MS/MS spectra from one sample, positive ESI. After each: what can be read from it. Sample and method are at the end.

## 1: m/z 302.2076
S above 30% of base peak: 72.081 [C4H10N+], 86.096 [C5H12N+], 143.118 [C7H15N2O+], 171.113 [C8H15N2O2+]. M 5-30%: 70.065 [C4H8N+], 100.076 [C5H10NO+], 132.102 [C6H14NO2+], 137.060 [C8H9O2+], 144.102 [C7H14NO2+], 144.121, 157.133 [C8H17N2O+], 195.092, 275.115, 285.123.
ID: C14H28N3O4+; most likely C14H27N3O4 as [M+H]+. No structure assigned. Retention time: 124 s.
Candidates for C14H27N3O4 [M+H]+, with the chance of each: Ala-Val-Ile, CCC(C)C(NC(=O)C(NC(=O)C(C)N)C(C)C)C(=O)O: 0.17 | Ala-Val-Leu, CC(C)CC(NC(=O)C(NC(=O)C(C)N)C(C)C)C(=O)O: 0.12 | not listed: 0.71

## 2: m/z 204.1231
S above 30% of base peak: 70.065 [C4H8N+], 109.065 [C7H9O+ (C2H9NO3 lost)], 126.091 [C7H12NO+ (C2H6O3 lost)], 154.086 [C8H12NO2+ (CH6O2 lost)], 155.070 [C8H11O3+ (CH7NO lost)], 169.086 [C9H13O3+ (H2O + NH3 lost)], 188.071. M 5-30%: 81.070 [C6H9+], 83.086 [C6H11+], 132.012, 146.060, 158.060, 163.940, 172.097 [C8H14NO3+ (CH4O lost)].
ID: The ion is C9H18NO4+. Retention time: 102 s.

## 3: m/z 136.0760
S above 30% of base peak: 91.054 [C7H7+ (CH3NO lost)], 136.076 [precursor]. M 5-30%: 92.057, 128.951.
ID: The ion is C8H10NO+. Retention time: 111 s.

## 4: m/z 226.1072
S above 30% of base peak: 101.060 [C5H9O2+], 126.055 [C6H8NO2+], 134.060 [C8H8NO+ (C3H8O3 lost)], 180.066 [C9H10NO3+ (C2H6O lost)], 226.107 [precursor]. M 5-30%: 55.055 [C4H7+], 70.065 [C4H8N+], 86.096 [C5H12N+], 125.024 [C6H5O3+], 152.071 [C8H10NO2+ (C3H6O2 lost)], 153.102, 180.102 [C10H14NO2+ (CH2O2 lost)], 181.097, 208.097 [C11H14NO3+ (H2O lost)].
ID: C11H16NO4+; most likely C11H15NO4 as [M+H]+. No structure assigned. Retention time: 121 s.

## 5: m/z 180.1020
S above 30% of base peak: 55.055 [C4H7+], 80.050 [C5H6N+], 101.060 [C5H9O2+ (C5H5N lost)], 180.102 [precursor]. M 5-30%: 83.049 [C5H7O+ (C5H7NO lost)], 94.065 [C6H8N+ (C4H6O2 lost)], 110.060 [C6H8NO+ (C4H6O lost)], 111.968, 121.065 [C8H9O+ (C2H5NO lost)], 129.979, 136.076 [C8H10NO+ (C2H4O lost)], 138.091 [C8H12NO+ (C2H2O lost)], 150.091 [C9H12NO+ (CH2O lost)], 164.070 [C9H10NO2+ (CH4 lost)].
ID: The ion is C10H14NO2+. Retention time: 138 s.
Candidates for C10H14NO2 [M]+, with the chance of each: carboxybutylpyridinium, O=C(O)CCCC[n+]1ccccc1: 0.16 | not listed: 0.84

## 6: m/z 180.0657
S above 30% of base peak: 108.044 [C6H6NO+ (C3H4O2 lost)], 111.968, 120.081, 134.060 [C8H8NO+ (CH2O2 lost)], 152.071 [C8H10NO2+ (CO lost)]. M 5-30%: 106.065 [C7H8N+ (C2H2O3 lost)], 109.048, 121.084, 129.979, 136.076 [C8H10NO+ (CO2 lost)], 139.963, 157.973, 180.065 [precursor]. W below 5%: 80.050 [C5H6N+].
ID: The ion is C9H10NO3+. Retention time: 87 s.
Candidates, with the chance of each: 2-[2-formyl-5-(hydroxymethyl)pyrrol-1-yl]propanoic acid, CC(C(=O)O)n1c(C=O)ccc1CO as [M+H-H2O]+ (in silico): 0.12 | CC1C(=O)OCc2ccc(C=O)n21 as [M+H]+: 0.08 | not listed: 0.80

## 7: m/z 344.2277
S above 30% of base peak: 89.060 [C4H9O2+ (piece *CCOCCO)], 133.086 [C6H13O3+ (piece *CCOCCOCCO)]. M 5-30%: 72.081, 90.063, 177.112 [C8H17O4+ (piece *CCOCCOCCOCCO)], 327.201 [C14H31O8+ (NH3 lost)]. W below 5%: 134.089, 328.204.
ID: Best structure, with high confidence: heptaethylene glycol, OCCOCCOCCOCCOCCOCCOCCO (C14H30O8, [M+NH4]+). Likely class: Organooxygen compounds. Retention time: 133 s.
Candidates for C14H30O8 [M+NH4]+, with the chance of each: heptaethylene glycol, OCCOCCOCCOCCOCCOCCOCCO: 0.96 | not listed: 0.04

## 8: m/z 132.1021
S above 30% of base peak: 86.096 [C5H12N+ (CH2O2 lost)]. M 5-30%: 72.937, 87.100, 113.964. W below 5%: 69.070 [C5H9+ (CH5NO2 lost)], 90.948, 122.019.
ID: C6H14NO2+; most likely C6H13NO2 as [M+H]+. No structure assigned. Retention time: 97 s.
Candidates for C6H13NO2 [M+H]+, with the chance of each: Leucine, CC(C)CC(N)C(=O)O: 0.29 | Isoleucine, CCC(C)C(N)C(=O)O: 0.12 | Norleucine, CCCCC(N)C(=O)O: 0.05 | not listed: 0.54

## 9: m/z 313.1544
S above 30% of base peak: 166.086 [C9H12NO2+], 313.154 [precursor]. M 5-30%: 70.065 [C4H8N+], 120.081 [C8H10N+], 121.089 [C8H11N+•], 136.076 [C8H10NO+], 267.149 [C17H19N2O+ (CH2O2 lost)]. W below 5%: 84.081 [C5H10N+], 86.096 [C5H12N+], 148.076 [C9H10NO+], 196.097 [C10H14NO3+], 208.097 [C11H14NO3+], 260.091, 278.102.
ID: C18H21N2O3+; most likely C18H20N2O3 as [M+H]+. No structure assigned. Likely class: Carboxylic acids and derivatives. Retention time: 110 s.
Candidates for C18H20N2O3 [M+H]+, with the chance of each: Phe-Phe, NC(Cc1ccccc1)C(=O)NC(Cc1ccccc1)C(=O)O: 0.14 | not listed: 0.86

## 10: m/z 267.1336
S above 30% of base peak: 74.060 [C3H8NO+], 120.081 [C8H10N+], 166.086 [C9H12NO2+]. M 5-30%: 56.050 [C3H6N+], 72.081 [C4H10N+], 73.084, 84.044 [C4H6NO+], 84.081 [C5H10N+], 86.096 [C5H12N+], 167.090, 178.086, 205.097, 221.128 [C12H17N2O2+ (CH2O2 lost)], 267.133 [precursor].
ID: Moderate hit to H-Thr-Phe-OH, CC(O)C(N)C(=O)NC(Cc1ccccc1)C(=O)O; C13H18N2O4 as [M+H]+. The formula is firmer than the structure. (Organic acids and derivatives > Carboxylic acids and derivatives). Retention time: 125 s.

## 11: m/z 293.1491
S above 30% of base peak: 136.076 [C8H10NO+], 146.081 [C6H12NO3+], 146.097 [C10H12N+], 293.149 [precursor]. M 5-30%: 70.065 [C4H8N+], 84.081 [C5H10N+], 86.096 [C5H12N+], 102.055 [C4H8NO2+], 120.081 [C8H10N+], 147.100, 167.082 [C8H11N2O2+], 192.102 [C11H14NO2+], 275.139 [C15H19N2O3+ (H2O lost)], 278.114.
ID: C15H21N2O4+; most likely C15H20N2O4 as [M+H]+. No structure assigned. Retention time: 118 s.
Candidates for C15H20N2O4 [M+H]+, with the chance of each: CC1NC(C(=O)NC(C(=O)O)C(C)O)Cc2ccccc21 (in silico): 0.10 | not listed: 0.90

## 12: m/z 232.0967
S above 30% of base peak: 232.097 [precursor]. M 5-30%: 102.055 [C4H8NO2+], 146.060 [C9H8NO+ (C4H6O2 lost)], 188.071 [C11H10NO2+ (C2H4O lost)]. W below 5%: 72.081, 74.060 [C3H8NO+], 86.096, 144.081 [C10H10N+ (C3H4O3 lost)], 187.144, 189.074.
ID: The ion is C13H14NO3+. Retention time: 93 s.

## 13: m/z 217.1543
S above 30% of base peak: 86.096 [C5H12N+]. M 5-30%: 69.070 [C5H9+], 72.081 [C4H10N+], 84.044 [C4H6NO+], 87.100, 126.055, 130.050 [C5H8NO3+ (C5H13N lost)], 156.102 [C8H14NO2+ (C2H7NO lost)], 172.061, 172.097 [C8H14NO3+ (C2H7N lost)]. W below 5%: 74.060 [C3H8NO+], 84.081 [C5H10N+], 170.118 [C9H16NO2+ (CH5NO lost)].
ID: C10H21N2O3+; most likely C10H20N2O3 as [M+H]+. No structure assigned. Retention time: 94 s.

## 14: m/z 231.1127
S above 30% of base peak: 158.096 [C11H12N+ (C2H3NO2 lost)], 188.071 [C11H10NO2+ (C2H5N lost)]. M 5-30%: 74.024 [C2H4NO2+], 130.065 [C9H8N+ indolylmethyl (quinolinium)], 144.081 [C10H10N+ (C3H5NO2 lost)], 146.060 [C9H8NO+ (C4H7NO lost)], 154.065 [C11H8N+ (C2H7NO2 lost)], 159.100, 168.081 [C12H10N+ (CH5NO2 lost)], 214.086 [C13H12NO2+ (NH3 lost)], 231.113 [precursor]. W below 5%: 170.117, 189.074, 215.089.
ID: Level 2: Tetrahydroharman-3-carboxylic acid | C13H14N2O2 | [M+H]+ | CC1NC(C(=O)O)Cc2c1[nH]c1ccccc21. (Alkaloids and derivatives > Harmala alkaloids). Retention time: 137 s.

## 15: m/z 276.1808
S above 30% of base peak: 70.065 [C4H8N+], 134.081 [C5H12NO3+], 258.170 [C13H24NO4+ (H2O lost)], 276.181 [precursor]. M 5-30%: 55.055 [C4H7+], 71.049 [C4H7O+], 86.096 [C5H12N+], 88.076 [C4H10NO+], 97.101 [C7H13+], 116.071 [C5H10NO2+], 129.102, 176.071, 188.071, 212.165 [C12H22NO2+ (CH2O2 + H2O lost)].
ID: C13H26NO5+; most likely C13H25NO5 as [M+H]+. No structure assigned. Retention time: 139 s.

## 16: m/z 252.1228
S above 30% of base peak: 132.081 [C9H10N+], 206.118 [C12H16NO2+ (CH2O2 lost)], 207.088. M 5-30%: 70.065 [C4H8N+], 84.081 [C5H10N+], 86.096 [C5H12N+], 116.071 [C5H10NO2+], 120.081 [C8H10N+], 133.084, 178.086 [C10H12NO2+ (C3H6O2 lost)], 206.081 [C11H12NO3+ (C2H6O lost)], 207.121, 235.107, 252.123 [precursor].
ID: C13H18NO4+; most likely C13H17NO4 as [M+H]+. No structure assigned. Likely class: Carboxylic acids and derivatives. Retention time: 123 s.

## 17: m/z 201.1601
S above 30% of base peak: 86.096 [C5H12N+], 128.107 [C7H14NO+ (C3H7NO lost)], 145.134 [C7H17N2O+ (C3H4O lost)], 201.160 [precursor]. M 5-30%: 70.065 [C4H8N+], 115.979, 128.071, 131.974, 132.102, 132.970, 142.123 [C8H16NO+ (C2H5NO lost)], 155.070, 159.149 [C8H19N2O+ (C2H2O lost)], 159.969.
ID: [M+H]+ of C10H20N2O2; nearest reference CCC(=O)NCCCCCNC(C)=O, or a close isomer. Retention time: 83 s.

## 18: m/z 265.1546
S above 30% of base peak: 72.081 [C4H10N+ valine immonium]. M 5-30%: 73.084, 120.081 [C8H10N+ phenylalanine immonium], 130.050, 166.086 [C9H12NO2+ (piece *NC(Cc1ccccc1)C(=O)O)], 265.154 [precursor]. W below 5%: 55.055 [C4H7+], 116.071 [C5H10NO2+], 177.055.
ID: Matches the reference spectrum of Valylphenylalanine. Formula C14H20N2O3, ion [M+H]+, structure CC(C)C(N)C(=O)NC(Cc1ccccc1)C(=O)O. Belongs to Organic acids and derivatives / Carboxylic acids and derivatives. Retention time: 120 s.

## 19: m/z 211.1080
S above 30% of base peak: 81.034 [C5H5O+], 150.091 [C9H12NO+ (CH3NO2 lost)], 165.102 [C9H13N2O+ (CH2O2 lost)], 168.102 [C9H14NO2+ (HNCO lost)], 211.108 [precursor]. M 5-30%: 99.080 [C6H11O+], 114.055 [C5H8NO2+ (C5H7NO lost)], 125.071 [C6H9N2O+ (C4H6O2 lost)], 165.055 [C9H9O3+ (CH6N2 lost)], 165.066 [C8H9N2O2+ (C2H6O lost)], 176.071 [C10H10NO2+ (H2O + NH3 lost)], 193.050, 193.098 [C10H13N2O2+ (H2O lost)], 194.082 [C10H12NO3+ (NH3 lost)].
ID: The ion is C10H15N2O3+. Retention time: 126 s.

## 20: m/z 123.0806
S above 30% of base peak: 79.018 [C5H3O+ (C3H8 lost)], 95.049 [C6H7O+ (C2H4 lost)], 123.081 [precursor]. M 5-30%: 56.965, 70.013, 79.054 [C6H7+ (C2H4O lost)], 81.070 [C6H9+ (C2H2O lost)], 82.065, 88.023, 95.086 [C7H11+ (CO lost)], 96.044, 96.052, 96.081, 100.024.
ID: C8H11O+; most likely C8H10O as [M+H]+. No structure assigned. Retention time: 130 s.

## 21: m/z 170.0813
S above 30% of base peak: 100.112, 124.076 [C7H10NO+ (CH2O2 lost)], 148.977. M 5-30%: 72.045 [C3H6NO+ (C5H6O2 lost)], 81.070 [C6H9+ (C2H3NO3 lost)], 89.071, 109.065 [C7H9O+ (CH3NO2 lost)], 111.044 [C6H7O2+ (C2H5NO lost)], 111.081 [C7H11O+ (CHNO2 lost)], 125.060 [C7H9O2+ (CH3NO lost)], 125.096, 130.967, 142.147, 170.081 [precursor].
ID: The ion is C8H12NO3+. Retention time: 91 s.

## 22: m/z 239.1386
S above 30% of base peak: 148.112 [C10H14N+ (C2H5NO3 lost)], 175.123 [C11H15N2+ (CH2O2 + H2O lost)], 211.144 [C11H19N2O2+ (CO lost)], 221.128 [C12H17N2O2+ (H2O lost)], 239.139 [precursor]. M 5-30%: 82.065 [C5H8N+], 84.081 [C5H10N+], 107.060 [C6H7N2+], 130.086 [C6H12NO2+], 165.102 [C9H13N2O+ (C3H6O2 lost)], 176.126, 195.149 [C11H19N2O+ (CO2 lost)], 222.123, 222.132.
ID: C12H19N2O3+; most likely C12H18N2O3 as [M+H]+. No structure assigned. Retention time: 132 s.

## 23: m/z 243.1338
S above 30% of base peak: 84.044 [C4H6NO+], 86.096 [C5H12N+], 130.050 [C5H8NO3+], 132.102 [C6H14NO2+], 197.129 [C10H17N2O2+ (CH2O2 lost)]. M 5-30%: 116.107 [C6H14NO+], 129.066 [C5H9N2O2+], 130.086 [C6H12NO2+], 147.076 [C5H11N2O3+ (C6H8O lost)], 161.096, 189.091, 198.132, 227.084, 243.134 [precursor].
ID: The ion is C11H19N2O4+. Likely class: Carboxylic acids and derivatives. Possibly formed in the source. Retention time: 142 s.

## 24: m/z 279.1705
S above 30% of base peak: 279.170 [precursor]. M 5-30%: 70.065 [C4H8N+], 86.096 [C5H12N+], 96.044 [C5H6NO+], 120.081 [C8H10N+], 121.089 [C8H11N+•], 149.023 [C8H5O3+], 166.086 [C9H12NO2+], 233.164 [C14H21N2O+ (CH2O2 lost)], 262.107. W below 5%: 136.076 [C8H10NO+], 140.107 [C8H14NO+], 165.066 [C8H9N2O2+], 225.979.
ID: The ion is C15H23N2O3+. Likely class: Carboxylic acids and derivatives. Retention time: 89 s.

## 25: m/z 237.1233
S above 30% of base peak: 120.081 [C8H10N+], 166.086 [C9H12NO2+ (C3H5NO lost)]. M 5-30%: 86.096 [C5H12N+], 90.977, 121.084, 167.090, 178.050 [C9H8NO3+ (C3H9N lost)], 191.118 [C11H15N2O+ (CH2O2 lost)], 213.923, 220.096 [C12H14NO3+ (NH3 lost)], 237.123 [precursor]. W below 5%: 176.071 [C10H10NO2+ (C2H7NO lost)], 192.066 [C10H10NO3+ (C2H7N lost)], 195.077 [C9H11N2O3+ (C3H6 lost)].
ID: The ion is C12H17N2O3+. Likely class: Carboxylic acids and derivatives. Retention time: 103 s.
Candidates for C12H16N2O3 [M+H]+, with the chance of each: Ala-phe, CC(N)C(=O)NC(Cc1ccccc1)C(=O)O: 0.29 | 2-(ethylcarbamoylamino)-3-phenylpropanoic acid, CCNC(=O)NC(Cc1ccccc1)C(=O)O: 0.08 | beta-Ala-Phe, NCCC(=O)NC(Cc1ccccc1)C(=O)O: 0.03 | not listed: 0.60

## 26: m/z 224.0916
S above 30% of base peak: 164.070 [C9H10NO2+ (C2H4O2 lost)]. M 5-30%: 122.060 [C7H8NO+], 165.074, 182.081 [C9H12NO3+ (C2H2O lost)].
ID: The ion is C11H14NO4+. Retention time: 140 s.

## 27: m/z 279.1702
S above 30% of base peak: 279.170 [precursor]. M 5-30%: 96.044 [C5H6NO+], 121.089 [C8H11N+•], 166.086 [C9H12NO2+], 233.165 [C14H21N2O+ (CH2O2 lost)]. W below 5%: 70.065 [C4H8N+], 84.081 [C5H10N+], 86.096 [C5H12N+], 115.087 [C5H11N2O+], 120.081 [C8H10N+], 136.076 [C8H10NO+], 165.102 [C9H13N2O+], 221.081, 263.139 [C14H19N2O3+ (CH4 lost)].
ID: The ion is C15H23N2O3+. Likely class: Carboxylic acids and derivatives. Retention time: 138 s.

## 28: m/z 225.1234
S above 30% of base peak: 179.118 [C10H15N2O+ (CH2O2 lost)], 207.113 [C11H15N2O2+ (H2O lost)], 225.123 [precursor]. M 5-30%: 84.081 [C5H10N+], 86.096 [C5H12N+], 101.060 [C5H9O2+], 107.049 [C7H7O+], 126.055 [C6H8NO2+ (C5H9NO lost)], 161.107 [C10H13N2+ (CH2O2 + H2O lost)], 167.107 [C10H15O2+ (CH2N2O lost)], 180.102 [C10H14NO2+ (CH3NO lost)], 189.102 [C11H13N2O+ (2 H2O lost)], 208.097 [C11H14NO3+ (NH3 lost)], 208.116.
ID: C11H17N2O3+; most likely C11H16N2O3 as [M+H]+. No structure assigned. Retention time: 130 s.

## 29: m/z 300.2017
S above 30% of base peak: 89.060 [C4H9O2+ (piece *CCOCCO)], 133.086 [C6H13O3+ (piece *CCOCCOCCO)], 283.175 [C12H27O7+ (NH3 lost)]. M 5-30%: 177.112, 284.178. W below 5%: 86.096, 134.089.
ID: Best structure, with high confidence: Hexaethylene glycol, OCCOCCOCCOCCOCCOCCO (C12H26O7, [M+NH4]+). Likely class: Organooxygen compounds. Retention time: 113 s.
Candidates for C12H26O7 [M+NH4]+, with the chance of each: Hexaethylene glycol, OCCOCCOCCOCCOCCOCCO: 0.93 | not listed: 0.07

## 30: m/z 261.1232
S above 30% of base peak: 70.065 [C4H8N+], 136.076 [C8H10NO+], 261.123 [precursor]. M 5-30%: 56.050, 86.096, 104.053, 107.049 [C7H7O+], 155.081 [C7H11N2O2+], 220.117, 233.128 [C13H17N2O2+ (CO lost)]. W below 5%: 98.060 [C5H8NO+], 137.079, 240.017.
ID: C14H16N2O3, [M+H]+: cyclo(tyrosyl-prolyl) or an isomer (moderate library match). O=C1C(Cc2ccc(O)cc2)N=C(O)C2CCCN12. Retention time: 89 s.

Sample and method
Organism: Homo sapiens
Instrument: Q Exactive
Method: positive mode, Q Exactive
Material: stool
Clinical group: schizophrenia
Data set: Schizophrenia and aging study
